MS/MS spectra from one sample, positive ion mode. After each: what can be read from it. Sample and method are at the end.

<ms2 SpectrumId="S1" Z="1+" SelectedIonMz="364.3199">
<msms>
<peak moz="364.3207" i="1.00" assignment="C23H42NO2+ precursor"/>
<peak moz="91.0542" i="0.39" assignment="C7H7+"/>
<peak moz="272.2578" i="0.16" assignment="C16H34NO2+ (C7H8 lost)"/>
<peak moz="58.0656" i="0.12" assignment="C3H8N+"/>
<peak moz="254.2480" i="0.06" assignment="C16H32NO+ (C7H10O lost)"/>
<peak moz="256.2634" i="0.05" assignment="C16H34NO+ (C7H8O lost)"/>
<peak moz="267.1748" i="0.05"/>
<peak moz="126.0220" i="0.03"/>
<peak moz="95.0855" i="0.03" assignment="C7H11+"/>
<peak moz="235.0897" i="0.03"/>
<peak moz="81.0699" i="0.03" assignment="C6H9+"/>
<peak moz="273.2619" i="0.03"/>
<peak moz="329.2162" i="0.02"/>
<peak moz="107.0868" i="0.02" assignment="C8H11+"/>
<peak moz="331.1952" i="0.02"/>
<peak moz="238.2565" i="0.02"/>
<peak moz="92.0585" i="0.02"/>
<peak moz="121.1026" i="0.02"/>
</msms>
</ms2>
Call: Composition C23H42NO2+; not identified further. Observed at 3.4 min.
Possible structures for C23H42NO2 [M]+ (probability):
- benzoxonium chloride, CCCCCCCCCCCC[N+](CCO)(CCO)Cc1ccccc1 (0.14)
- C[N+](C)(CCCCCCCCCCCCC(O)CO)Cc1ccccc1 (in silico) (0.05)
- other (0.81)

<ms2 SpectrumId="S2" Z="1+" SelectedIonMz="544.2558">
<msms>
<peak moz="335.2365" i="1.00" assignment="C24H31O+"/>
<peak moz="428.2796" i="0.88" assignment="C23H40O7+•"/>
<peak moz="410.2682" i="0.32"/>
<peak moz="76.0395" i="0.28" assignment="C2H6NO2+"/>
<peak moz="429.2831" i="0.27"/>
<peak moz="336.2394" i="0.27"/>
<peak moz="158.0811" i="0.26" assignment="C7H12NO3+"/>
<peak moz="108.0491" i="0.25"/>
<peak moz="353.2472" i="0.23" assignment="C24H33O2+ (C2H9NO7S lost)"/>
<peak moz="317.2261" i="0.22" assignment="C24H29+"/>
<peak moz="227.1427" i="0.21" assignment="C16H19O+"/>
<peak moz="235.1481" i="0.18" assignment="C18H19+"/>
<peak moz="209.1324" i="0.17" assignment="C16H17+"/>
<peak moz="86.0973" i="0.15" assignment="C5H12N+"/>
<peak moz="107.0867" i="0.15" assignment="C8H11+"/>
<peak moz="253.1627" i="0.13" assignment="C15H25OS+"/>
<peak moz="95.0865" i="0.12" assignment="C7H11+"/>
<peak moz="81.0707" i="0.12" assignment="C6H9+"/>
</msms>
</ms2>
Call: Likely formula C26H41NO9S ([M+H]+, ion C26H42NO9S+). Class: Steroids and steroid derivatives. Observed at 3.4 min.
Possible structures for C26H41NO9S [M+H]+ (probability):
- CC(CCC(=O)NCC(=O)O)C1CCC2C3C(=O)CC4CC(OS(=O)(=O)O)CCC4(C)C3CC(O)C12C (in silico) (0.08)
- CC(CCC(=O)NCC(=O)O)C1CCC2C3C(=O)CC4CC(O)CCC4(C)C3CC(OS(=O)(=O)O)C12C (in silico) (0.03)
- other (0.89)

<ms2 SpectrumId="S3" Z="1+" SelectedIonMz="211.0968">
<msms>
<peak moz="151.0390" i="1.00" assignment="C8H7O3+ (C3H8O lost)"/>
<peak moz="167.0704" i="0.55" assignment="C9H11O3+ (C2H4O lost)"/>
<peak moz="193.0861" i="0.41" assignment="C11H13O3+ (H2O lost)"/>
<peak moz="165.0908" i="0.36" assignment="C10H13O2+ (CH2O2 lost)"/>
<peak moz="86.0966" i="0.18"/>
<peak moz="147.0826" i="0.17"/>
<peak moz="152.0442" i="0.15"/>
<peak moz="119.0870" i="0.13"/>
<peak moz="95.0499" i="0.11" assignment="C6H7O+ (C5H8O3 lost)"/>
<peak moz="95.0863" i="0.10" assignment="C7H11+ (C4H4O4 lost)"/>
<peak moz="70.0658" i="0.10"/>
<peak moz="109.1022" i="0.09" assignment="C8H13+ (C3H2O4 lost)"/>
<peak moz="98.0607" i="0.06"/>
<peak moz="137.0610" i="0.06" assignment="C8H9O2+ (C3H6O2 lost)"/>
<peak moz="107.0500" i="0.06" assignment="C7H7O+ (C4H8O3 lost)"/>
<peak moz="83.0860" i="0.06" assignment="C6H11+ (C5H4O4 lost)"/>
<peak moz="88.0765" i="0.05"/>
<peak moz="183.1515" i="0.05"/>
</msms>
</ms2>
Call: Ion C11H15O4+; neutral C11H14O4, RDBE 5; structure open. Observed at 3.4 min.

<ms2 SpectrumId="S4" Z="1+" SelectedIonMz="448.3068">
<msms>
<peak moz="412.2848" i="1.00" assignment="C26H38NO3+ (2 H2O lost)"/>
<peak moz="337.2517" i="0.77" assignment="C24H33O+ (C2H9NO4 lost)"/>
<peak moz="76.0395" i="0.48" assignment="C2H6NO2+"/>
<peak moz="319.2414" i="0.48" assignment="C24H31+ (C2H11NO5 lost)"/>
<peak moz="413.2998" i="0.36"/>
<peak moz="209.1325" i="0.34" assignment="C16H17+"/>
<peak moz="158.0812" i="0.32" assignment="C7H12NO3+"/>
<peak moz="81.0700" i="0.26" assignment="C6H9+"/>
<peak moz="213.1639" i="0.25" assignment="C16H21+"/>
<peak moz="159.1167" i="0.24" assignment="C12H15+"/>
<peak moz="227.1432" i="0.24" assignment="C16H19O+"/>
<peak moz="395.2930" i="0.23"/>
<peak moz="107.0855" i="0.22" assignment="C8H11+"/>
<peak moz="271.2050" i="0.22" assignment="C19H27O+ (C7H15NO4 lost)"/>
<peak moz="338.2551" i="0.21"/>
<peak moz="157.1033" i="0.20"/>
<peak moz="95.0854" i="0.20" assignment="C7H11+"/>
<peak moz="199.1484" i="0.20" assignment="C15H19+"/>
</msms>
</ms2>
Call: Composition C26H42NO5+; not identified further. Class: Steroids and steroid derivatives. Observed at 3.5 min.

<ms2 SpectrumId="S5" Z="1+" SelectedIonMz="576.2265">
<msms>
<peak moz="126.0221" i="1.00" assignment="C2H8NO3S+"/>
<peak moz="335.2360" i="0.45" assignment="C24H31O+"/>
<peak moz="478.2622" i="0.44" assignment="C26H40NO5S+ (H2O4S lost)"/>
<peak moz="353.2473" i="0.37" assignment="C24H33O2+"/>
<peak moz="462.2673" i="0.22" assignment="C22H40NO9+ (C4H2S2 lost)"/>
<peak moz="452.3157" i="0.18"/>
<peak moz="208.0641" i="0.17" assignment="C7H14NO4S+"/>
<peak moz="159.1166" i="0.16" assignment="C12H15+"/>
<peak moz="337.2513" i="0.16" assignment="C24H33O+"/>
<peak moz="479.2657" i="0.16"/>
<peak moz="460.2490" i="0.14"/>
<peak moz="336.2397" i="0.14"/>
<peak moz="157.1011" i="0.14" assignment="C12H13+"/>
<peak moz="211.1485" i="0.13" assignment="C16H19+"/>
<peak moz="317.2266" i="0.12" assignment="C24H29+"/>
<peak moz="177.1279" i="0.12" assignment="C12H17O+"/>
<peak moz="209.1326" i="0.11" assignment="C16H17+"/>
<peak moz="199.1482" i="0.11" assignment="C15H19+"/>
</msms>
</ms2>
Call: Composition C26H42NO9S2+; not identified further. Class: Steroids and steroid derivatives. Observed at 3.6 min.

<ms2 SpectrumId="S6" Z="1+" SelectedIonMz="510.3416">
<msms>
<peak moz="120.0656" i="1.00" assignment="C4H10NO3+"/>
<peak moz="102.0550" i="0.29" assignment="C4H8NO2+"/>
<peak moz="74.0602" i="0.25" assignment="C3H8NO+"/>
<peak moz="474.3219" i="0.13" assignment="C28H44NO5+ (2 H2O lost)"/>
<peak moz="337.2520" i="0.09"/>
<peak moz="456.3116" i="0.06" assignment="C28H42NO4+ (3 H2O lost)"/>
<peak moz="56.0499" i="0.06" assignment="C3H6N+"/>
<peak moz="475.3245" i="0.06"/>
<peak moz="95.0856" i="0.06" assignment="C7H11+"/>
<peak moz="81.0701" i="0.05" assignment="C6H9+"/>
<peak moz="121.0695" i="0.05"/>
<peak moz="159.1170" i="0.05" assignment="C12H15+"/>
<peak moz="209.1360" i="0.05"/>
<peak moz="109.1012" i="0.04" assignment="C8H13+"/>
<peak moz="145.1013" i="0.04" assignment="C11H13+"/>
<peak moz="126.0223" i="0.04"/>
<peak moz="319.2420" i="0.04"/>
<peak moz="121.1028" i="0.04"/>
</msms>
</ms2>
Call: Likely formula C28H47NO7 ([M+H]+, ion C28H48NO7+). Class: Steroids and steroid derivatives. Observed at 3.6 min.
Possible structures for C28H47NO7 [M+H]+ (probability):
- Thr-bMCA, CC(O)C(NC(=O)CCC(C)C1CCC2C3C(O)C(O)C4CC(O)CCC4(C)C3CCC12C)C(=O)O (in silico) (0.04)
- Thr-CA, CC(O)C(NC(=O)CCC(C)C1CCC2C3C(O)CC4CC(O)CCC4(C)C3CC(O)C12C)C(=O)O (0.03)
- CC(CCC(=O)NC(CCO)C(=O)O)C1CCC2C3C(O)C(O)C4CC(O)CCC4(C)C3CCC12C (in silico) (0.03)
- other (0.90)

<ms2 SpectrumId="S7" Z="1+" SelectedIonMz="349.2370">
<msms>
<peak moz="331.2259" i="1.00" assignment="C21H31O3+ (H2O lost)"/>
<peak moz="313.2150" i="0.96" assignment="C21H29O2+ (2 H2O lost)"/>
<peak moz="81.0699" i="0.67" assignment="C6H9+"/>
<peak moz="161.1323" i="0.63" assignment="C12H17+ (C9H16O4 lost)"/>
<peak moz="149.1325" i="0.52" assignment="C11H17+"/>
<peak moz="175.1481" i="0.36" assignment="C13H19+ (C8H14O4 lost)"/>
<peak moz="267.2101" i="0.32" assignment="C20H27+ (CH6O4 lost)"/>
<peak moz="285.1221" i="0.31"/>
<peak moz="147.1168" i="0.31" assignment="C11H15+"/>
<peak moz="332.2291" i="0.30"/>
<peak moz="126.0236" i="0.29"/>
<peak moz="135.1186" i="0.28"/>
<peak moz="109.1012" i="0.25" assignment="C8H13+"/>
<peak moz="314.2175" i="0.25"/>
<peak moz="95.0855" i="0.24" assignment="C7H11+"/>
<peak moz="151.0756" i="0.24" assignment="C9H11O2+ (C12H22O2 lost)"/>
<peak moz="133.1012" i="0.22" assignment="C10H13+"/>
<peak moz="93.0698" i="0.22" assignment="C7H9+"/>
</msms>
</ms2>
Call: Composition C21H33O4+; not identified further. Observed at 3.6 min.

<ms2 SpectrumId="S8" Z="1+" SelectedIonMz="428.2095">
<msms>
<peak moz="165.0910" i="1.00" assignment="C10H13O2+"/>
<peak moz="166.0943" i="0.12"/>
<peak moz="276.1255" i="0.10" assignment="C12H22NO4S+ (C9H12O2 lost)"/>
<peak moz="123.1168" i="0.05" assignment="C9H15+"/>
<peak moz="126.0220" i="0.05" assignment="C2H8NO3S+"/>
<peak moz="206.0483" i="0.02"/>
</msms>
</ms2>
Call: Likely formula C21H33NO6S ([M+H]+, ion C21H34NO6S+). Observed at 3.6 min.
Possible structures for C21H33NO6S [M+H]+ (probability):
- Cc1c(C)c2c(c(C)c1O)CCC(C)(CCCC(C)C(=O)NCCS(=O)(=O)O)O2 (in silico) (0.23)
- other (0.77)

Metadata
Source: Mus musculus
Instrument: Q-Exactive
Preparation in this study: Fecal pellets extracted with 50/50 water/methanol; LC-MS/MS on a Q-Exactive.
Genotype: LDLR knockout
Dose: 4 weeks
Extract: 50/50 water/methanol
Setting: On counter
Medium: high-fat diet
Time: collection 7
Cage: 12
Material: feces
Treatment: room air control
Latitude and longitude as deposited: 32.84 N, 117.26 W
Title: Mouse Fecal Metabolites
